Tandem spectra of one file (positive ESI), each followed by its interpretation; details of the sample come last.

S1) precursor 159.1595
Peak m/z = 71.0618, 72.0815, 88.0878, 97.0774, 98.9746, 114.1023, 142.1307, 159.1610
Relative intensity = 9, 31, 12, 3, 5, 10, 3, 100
assignment = -, C4H10N+ loss of C3H9N3, C3H10N3+ loss of C4H9N, -, -, C5H12N3+ loss of C2H7N, -, C7H19N4+ precursor
Result: C7H19N4+; most likely C7H18N4 as [M+H]+. No structure assigned. Class: Organonitrogen compounds. (p = 0.98). RT 1.3 min.
Candidates for C7H18N4 [M+H]+, with the chance of each: 0.20 CN(C)C(=N)NCCCCN (in silico); 0.07 CCNC(=N)NCCCCN; 0.73 something else

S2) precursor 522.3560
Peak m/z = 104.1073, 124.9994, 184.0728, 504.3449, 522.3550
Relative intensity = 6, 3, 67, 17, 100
assignment = C5H14NO+, C2H6O4P+, C5H15NO4P+, C26H51NO6P+ loss of H2O, C26H53NO7P+ precursor
Result: Fragments are those of a lysophosphatidylcholine. Mass fits LPC 18:1, C26H52NO7P, as [M+H]+. Double-bond position and branching are not determined. RT 1.8 min.

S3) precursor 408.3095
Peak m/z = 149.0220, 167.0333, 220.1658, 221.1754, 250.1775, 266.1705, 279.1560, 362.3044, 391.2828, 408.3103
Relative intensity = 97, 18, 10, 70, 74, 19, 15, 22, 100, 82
assignment = C8H5O3+, C8H7O4+, -, C11H25O4+ loss of C13H17N, -, -, -, C23H40NO2+ loss of CH2O2, C24H39O4+ loss of NH3, C24H42NO4+ precursor
Result: Ion formula C24H42NO4+; adduct and structure open. (p = 0.99). RT 3.3 min.

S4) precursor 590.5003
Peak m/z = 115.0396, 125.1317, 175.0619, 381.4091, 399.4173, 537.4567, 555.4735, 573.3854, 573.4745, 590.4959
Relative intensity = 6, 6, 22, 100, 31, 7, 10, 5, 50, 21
assignment = C5H7O3+, C9H17+, -, C26H53O+, C26H55O2+ loss of C7H13NO5, -, -, -, C33H65O7+ loss of NH3, C33H68NO7+ precursor
Result: Level 4: C33H68NO7+. RT 4.7 min.

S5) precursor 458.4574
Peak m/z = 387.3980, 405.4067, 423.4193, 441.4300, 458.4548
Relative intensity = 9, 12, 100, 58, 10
assignment = C28H51+ loss of H9NO3, C28H53O+ loss of 2 H2O + NH3, C28H55O2+ loss of H2O + NH3, C28H57O3+ loss of NH3, C28H60NO3+ precursor
Result: Ion formula C28H60NO3+; adduct and structure open. (p = 1.00). RT 5.0 min.

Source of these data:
Source: Aedes albopictus
Treatment: long day photoperiod (16h light:8h dark), non-diapause
Material: eggs
Method: QTOF positive mode
Time: 11 days post-oviposition
Title: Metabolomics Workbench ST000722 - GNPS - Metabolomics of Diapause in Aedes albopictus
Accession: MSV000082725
